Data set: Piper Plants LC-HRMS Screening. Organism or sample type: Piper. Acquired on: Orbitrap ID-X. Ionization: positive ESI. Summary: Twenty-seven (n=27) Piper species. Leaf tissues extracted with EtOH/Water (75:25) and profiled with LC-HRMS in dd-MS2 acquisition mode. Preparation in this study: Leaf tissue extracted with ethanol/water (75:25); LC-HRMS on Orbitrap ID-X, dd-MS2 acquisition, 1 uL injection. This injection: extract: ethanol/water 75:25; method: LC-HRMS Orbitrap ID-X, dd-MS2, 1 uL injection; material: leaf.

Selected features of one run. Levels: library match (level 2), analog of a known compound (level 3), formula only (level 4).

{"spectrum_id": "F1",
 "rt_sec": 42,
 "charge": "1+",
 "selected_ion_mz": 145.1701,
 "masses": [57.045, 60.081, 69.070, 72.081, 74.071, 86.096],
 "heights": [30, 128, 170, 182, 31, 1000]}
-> Composition C8H21N2+; not identified further. Class: Organonitrogen compounds. (p = 1.00).
Peak assignments: 60.081 = C3H10N+ (loss of C5H11N); 69.070 = C5H9+ (loss of C3H12N2); 72.081 = C4H10N+ (loss of C4H11N); 86.096 = C5H12N+ (loss of C3H9N)
Candidates for C8H21N2 [M]+, with the chance of each: C[N+](C)(C)CCCCCN, p=39%; not listed, p=61%

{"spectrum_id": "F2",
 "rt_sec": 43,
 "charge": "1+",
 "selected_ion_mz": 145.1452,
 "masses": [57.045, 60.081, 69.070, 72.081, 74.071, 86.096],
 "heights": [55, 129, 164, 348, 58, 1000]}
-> Ion C6H17N4+, likely [M+H]+ of C6H16N4; structure open. Class: Organonitrogen compounds. (p = 0.93).
Peak assignments: 57.045 = C2H5N2+ (loss of C4H12N2); 60.081 = C3H10N+ (loss of C3H7N3); 72.081 = C4H10N+ (loss of C2H7N3); 86.096 = C5H12N+ (loss of CH5N3)
Candidates for C6H16N4 [M+H]+, with the chance of each: Homoagmatine, N=C(N)NCCCCCN, p=42%; not listed, p=58%

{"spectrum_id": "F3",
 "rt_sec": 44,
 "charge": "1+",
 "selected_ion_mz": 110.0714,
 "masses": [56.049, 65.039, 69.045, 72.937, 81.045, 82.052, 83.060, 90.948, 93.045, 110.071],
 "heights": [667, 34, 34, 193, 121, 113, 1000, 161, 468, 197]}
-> Composition C5H8N3+; not identified further. May be an in-source fragment. (p = 1.00).
Peak assignments: 56.049 = C3H6N+ (loss of C2H2N2); 81.045 = C4H5N2+ (loss of CH3N); 83.060 = C4H7N2+ (loss of HCN); 93.045 = C5H5N2+ (loss of NH3); 110.071 = precursor

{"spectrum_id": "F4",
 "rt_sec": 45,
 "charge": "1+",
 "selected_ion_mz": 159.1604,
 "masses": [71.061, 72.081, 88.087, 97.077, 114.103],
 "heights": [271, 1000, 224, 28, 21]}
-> Ion C7H19N4+, likely [M+H]+ of C7H18N4; structure open. (p = 0.98).
Peak assignments: 71.061 = C3H7N2+ (loss of C4H12N2); 72.081 = C4H10N+ (loss of C3H9N3); 88.087 = C3H10N3+ (loss of C4H9N)
Candidates for C7H18N4 [M+H]+, with the chance of each: CN(C)C(=N)NCCCCN (in silico), p=20%; CCNC(=N)NCCCCN, p=7%; not listed, p=73%

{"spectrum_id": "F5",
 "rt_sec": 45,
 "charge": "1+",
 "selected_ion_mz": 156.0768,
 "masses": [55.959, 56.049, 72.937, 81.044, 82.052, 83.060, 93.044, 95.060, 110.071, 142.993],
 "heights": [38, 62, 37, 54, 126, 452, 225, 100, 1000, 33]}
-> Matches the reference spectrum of histidine. Formula C6H9N3O2, ion [M+H]+, structure NC(Cc1cnc[nH]1)C(=O)O.
Peak assignments: 56.049 = C3H6N+; 81.044 = C4H5N2+ from *Cc1cnc[nH]1; 83.060 = C4H7N2+ from *Cc1cnc[nH]1; 93.044 = C5H5N2+ (loss of CH5NO2); 95.060 = C5H7N2+ (loss of CH3NO2); 110.071 = C5H8N3+ histidine immonium

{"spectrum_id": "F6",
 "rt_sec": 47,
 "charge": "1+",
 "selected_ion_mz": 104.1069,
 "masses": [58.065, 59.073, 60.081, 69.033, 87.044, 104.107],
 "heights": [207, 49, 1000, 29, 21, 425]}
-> Composition C5H14NO+; not identified further. May be an in-source fragment. (p = 1.00).
Peak assignments: 58.065 = C3H8N+ (loss of C2H6O); 60.081 = C3H10N+ (loss of C2H4O); 104.107 = precursor

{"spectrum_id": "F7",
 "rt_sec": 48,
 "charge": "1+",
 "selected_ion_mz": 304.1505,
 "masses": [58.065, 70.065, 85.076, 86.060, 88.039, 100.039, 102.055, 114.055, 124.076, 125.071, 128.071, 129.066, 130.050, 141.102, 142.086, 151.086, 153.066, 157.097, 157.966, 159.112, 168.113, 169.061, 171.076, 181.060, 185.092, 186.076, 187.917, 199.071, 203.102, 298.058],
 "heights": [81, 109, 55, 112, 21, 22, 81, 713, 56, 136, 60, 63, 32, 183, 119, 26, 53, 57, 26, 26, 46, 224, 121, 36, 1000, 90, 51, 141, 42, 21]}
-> Ion C12H22N3O6+, likely [M+H]+ of C12H21N3O6; structure open. (p = 0.88).
Peak assignments: 58.065 = C3H8N+; 70.065 = C4H8N+; 85.076 = C4H9N2+; 86.060 = C4H8NO+; 102.055 = C4H8NO2+; 114.055 = C5H8NO2+; 124.076 = C7H10NO+; 125.071 = C6H9N2O+; 128.071 = C6H10NO2+; 129.066 = C5H9N2O2+; 141.102 = C7H13N2O+; 142.086 = C7H12NO2+; 153.066 = C7H9N2O2+; 157.097 = C7H13N2O2+; 168.113 = C8H14N3O+; 169.061 = C7H9N2O3+; 171.076 = C7H11N2O3+; 185.092 = C8H13N2O3+; 186.076 = C8H12NO4+; 199.071 = C8H11N2O4+; 203.102 = C8H15N2O4+
Candidates for C12H21N3O6 [M+H]+, with the chance of each: Nicotianamine, NC(CCNC(CCN1CCC1C(=O)O)C(=O)O)C(=O)O, p=46%; NC(CC(NCCCN1CCC1C(=O)O)C(=O)O)C(=O)O, p=7%; NC(CCC(N)(CCN1CCC1C(=O)O)C(=O)O)C(=O)O, p=4%; not listed, p=43%

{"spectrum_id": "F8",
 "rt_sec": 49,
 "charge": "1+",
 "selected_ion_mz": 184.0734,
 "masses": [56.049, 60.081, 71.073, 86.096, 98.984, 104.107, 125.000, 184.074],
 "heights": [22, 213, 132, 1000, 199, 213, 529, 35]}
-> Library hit: Phosphocholine; C5H15NO4P; [M]+; C[N+](C)(C)CCOP(=O)(O)O. Class: Organic nitrogen compounds > Organonitrogen compounds.
Peak assignments: 56.049 = C3H6N+; 60.081 = C3H10N+ protonated trimethylamine; 86.096 = C5H12N+ (loss of H3PO4); 98.984 = H4O4P+ (loss of C5H11N); 104.107 = C5H14NO+ choline; 125.000 = C2H6O4P+ (loss of C3H9N); 184.074 = precursor
